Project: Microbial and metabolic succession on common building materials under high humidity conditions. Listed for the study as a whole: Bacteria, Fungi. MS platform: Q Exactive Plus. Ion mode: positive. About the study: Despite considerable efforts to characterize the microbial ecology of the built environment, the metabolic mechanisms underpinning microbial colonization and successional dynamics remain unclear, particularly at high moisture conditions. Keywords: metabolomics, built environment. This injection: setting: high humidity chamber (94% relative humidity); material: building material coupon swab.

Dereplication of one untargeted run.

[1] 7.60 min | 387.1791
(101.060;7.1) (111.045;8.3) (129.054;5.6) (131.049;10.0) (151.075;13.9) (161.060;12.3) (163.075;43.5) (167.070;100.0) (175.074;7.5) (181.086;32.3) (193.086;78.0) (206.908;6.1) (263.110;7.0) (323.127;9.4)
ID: Ion formula C22H27O6+; adduct and structure open.
Peak formulas, by exact mass: m/z 101.060 C5H9O2+; m/z 111.045 C6H7O2+; m/z 129.054 C6H9O3+; m/z 131.049 C9H7O+; m/z 151.075 C9H11O2+; m/z 161.060 C10H9O2+; m/z 163.075 C10H11O2+; m/z 167.070 C9H11O3+; m/z 175.074 C11H11O2+; m/z 181.086 C10H13O3+; m/z 193.086 C11H13O3+; m/z 323.127 C20H19O4+ (C2H8O2 lost)
Ranked candidates for C22H28O7 [M+H-H2O]+: COCC=Cc1ccc(OC(CO)Cc2cc(OC)c(O)c(OC)c2)c(OC)c1 (in silico) (0.12); COCC=Cc1ccc(OC(COC)C(O)c2ccc(O)c(OC)c2)c(OC)c1 (0.08); not listed (0.80)

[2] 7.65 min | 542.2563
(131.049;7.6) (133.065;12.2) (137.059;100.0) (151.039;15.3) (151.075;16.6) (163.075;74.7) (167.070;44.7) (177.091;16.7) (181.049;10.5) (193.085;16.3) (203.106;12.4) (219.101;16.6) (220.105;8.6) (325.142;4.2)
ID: Ion C26H40NO11+, likely [M+NH4]+ of C26H36O11; structure open. Likely class: Lignan glycosides.
Peak formulas, by exact mass: m/z 131.049 C9H7O+; m/z 133.065 C9H9O+; m/z 137.059 C8H9O2+; m/z 151.039 C8H7O3+; m/z 151.075 C9H11O2+; m/z 163.075 C10H11O2+; m/z 167.070 C9H11O3+; m/z 177.091 C11H13O2+; m/z 181.049 C9H9O4+; m/z 193.085 C11H13O3+; m/z 203.106 C13H15O2+; m/z 219.101 C13H15O3+

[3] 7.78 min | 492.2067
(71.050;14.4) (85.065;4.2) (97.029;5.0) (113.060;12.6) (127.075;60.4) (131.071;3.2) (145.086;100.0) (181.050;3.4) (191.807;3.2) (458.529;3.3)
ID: Ion C21H34NO12+, likely [M+NH4]+ of C21H30O12; structure open.
Peak formulas, by exact mass: m/z 71.050 C4H7O+; m/z 85.065 C5H9O+; m/z 97.029 C5H5O2+; m/z 113.060 C6H9O2+; m/z 127.075 C7H11O2+; m/z 145.086 C7H13O3+

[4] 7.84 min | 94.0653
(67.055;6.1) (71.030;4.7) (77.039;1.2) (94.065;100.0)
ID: Ion formula C6H8N+; adduct and structure open.
Peak formulas, by exact mass: m/z 67.055 C5H7+ (HCN lost); m/z 77.039 C6H5+ (NH3 lost); m/z 94.065 C6H8N+ (precursor)

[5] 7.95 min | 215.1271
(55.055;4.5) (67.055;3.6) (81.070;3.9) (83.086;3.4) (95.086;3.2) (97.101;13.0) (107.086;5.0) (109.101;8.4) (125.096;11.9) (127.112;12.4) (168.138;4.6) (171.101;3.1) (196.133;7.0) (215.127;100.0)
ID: Ion formula C11H19O4+; adduct and structure open.
Peak formulas, by exact mass: m/z 55.055 C4H7+; m/z 67.055 C5H7+; m/z 81.070 C6H9+; m/z 83.086 C6H11+; m/z 95.086 C7H11+; m/z 97.101 C7H13+; m/z 107.086 C8H11+; m/z 109.101 C8H13+; m/z 125.096 C8H13O+ (C3H6O3 lost); m/z 127.112 C8H15O+ (C3H4O3 lost); m/z 171.101 C9H15O3+ (C2H4O lost); m/z 215.127 C11H19O4+ (precursor)

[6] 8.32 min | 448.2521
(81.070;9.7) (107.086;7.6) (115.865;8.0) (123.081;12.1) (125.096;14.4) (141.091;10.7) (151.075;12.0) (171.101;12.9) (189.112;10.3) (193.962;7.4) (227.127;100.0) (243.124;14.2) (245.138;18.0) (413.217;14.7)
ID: Ion C21H38NO9+, likely [M+NH4]+ of C21H34O9; structure open.
Peak formulas, by exact mass: m/z 81.070 C6H9+; m/z 107.086 C8H11+; m/z 123.081 C8H11O+; m/z 125.096 C8H13O+; m/z 141.091 C8H13O2+; m/z 151.075 C9H11O2+; m/z 171.101 C9H15O3+; m/z 189.112 C9H17O4+; m/z 227.127 C12H19O4+; m/z 243.124 C12H19O5+; m/z 245.138 C12H21O5+; m/z 413.217 C21H33O8+ (H2O + NH3 lost)

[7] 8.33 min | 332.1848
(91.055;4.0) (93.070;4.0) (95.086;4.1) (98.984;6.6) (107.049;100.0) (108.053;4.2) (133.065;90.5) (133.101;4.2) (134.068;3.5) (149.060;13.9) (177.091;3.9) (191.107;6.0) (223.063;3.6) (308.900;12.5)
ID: Ion C19H26NO4+, likely [M+NH4]+ of C19H22O4; structure open. Likely class: Diarylheptanoids.
Peak formulas, by exact mass: m/z 95.086 C7H11+; m/z 107.049 C7H7O+; m/z 133.065 C9H9O+; m/z 133.101 C10H13+; m/z 149.060 C9H9O2+; m/z 191.107 C12H15O2+
Ranked candidates for C19H22O4 [M+NH4]+: Platyphyllonol, O=C(CCc1ccc(O)cc1)CC(O)CCc1ccc(O)cc1 (0.10); O=C(CCc1cccc(O)c1)CC(O)CCc1ccc(O)cc1 (in silico) (0.07); not listed (0.83)

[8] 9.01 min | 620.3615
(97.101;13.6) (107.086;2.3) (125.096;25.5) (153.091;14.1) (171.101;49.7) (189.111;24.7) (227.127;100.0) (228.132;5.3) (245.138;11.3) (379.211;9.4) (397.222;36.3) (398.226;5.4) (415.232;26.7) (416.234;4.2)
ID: Best ion formula, uncertain: C30H54NO12+.
Peak formulas, by exact mass: m/z 97.101 C7H13+; m/z 125.096 C8H13O+; m/z 153.091 C9H13O2+; m/z 171.101 C9H15O3+; m/z 189.111 C9H17O4+; m/z 227.127 C12H19O4+; m/z 245.138 C12H21O5+; m/z 397.222 C21H33O7+; m/z 415.232 C21H35O8+

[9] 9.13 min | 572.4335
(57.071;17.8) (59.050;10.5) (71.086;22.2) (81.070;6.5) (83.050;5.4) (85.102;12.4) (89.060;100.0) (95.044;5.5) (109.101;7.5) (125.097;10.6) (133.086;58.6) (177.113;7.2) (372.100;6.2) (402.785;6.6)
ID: Ion C28H62NO10+, likely [M+NH4]+ of C28H58O10; structure open. Likely class: Organooxygen compounds.
Peak formulas, by exact mass: m/z 57.071 C4H9+; m/z 59.050 C3H7O+; m/z 71.086 C5H11+; m/z 81.070 C6H9+; m/z 83.050 C5H7O+; m/z 85.102 C6H13+; m/z 89.060 C4H9O2+; m/z 109.101 C8H13+; m/z 125.097 C8H13O+; m/z 133.086 C6H13O3+; m/z 177.113 C8H17O4+
Ranked candidates for C28H58O10 [M+NH4]+: CCCCCCCCCCOCCOCCOCCOCCOCCOCCOCCOCCOCCO (0.53); CC(C)CCCCCCCOCCOCCOCCOCCOCCOCCOCCOCCOCCO (0.04); not listed (0.43)

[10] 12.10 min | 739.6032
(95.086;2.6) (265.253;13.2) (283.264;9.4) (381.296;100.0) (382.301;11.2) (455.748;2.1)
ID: Ion formula C42H84NaO8+; adduct and structure open.
Peak formulas, by exact mass: m/z 265.253 C18H33O+; m/z 283.264 C18H35O2+; m/z 381.296 C21H42NaO4+

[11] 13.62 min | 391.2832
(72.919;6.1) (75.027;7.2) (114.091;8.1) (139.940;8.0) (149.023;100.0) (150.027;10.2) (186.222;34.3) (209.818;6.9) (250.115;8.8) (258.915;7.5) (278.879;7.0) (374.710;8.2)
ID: Ion formula C24H39O4+; adduct and structure open. Likely class: Benzene and substituted derivatives.
Peak formulas, by exact mass: m/z 149.023 C8H5O3+
Ranked candidates for C24H38O4 [M+H]+: Di-n-2-propylpentylphthalate, CCCC(CCC)COC(=O)c1ccccc1C(=O)OCC(CCC)CCC (0.04); Diisooctyl phthalate, CC(C)CCCCCOC(=O)c1ccccc1C(=O)OCCCCCC(C)C (0.03); Dioctyl Phthalate, CCCCCCCCOC(=O)c1ccccc1C(=O)OCCCCCCCC (0.03); not listed (0.90)
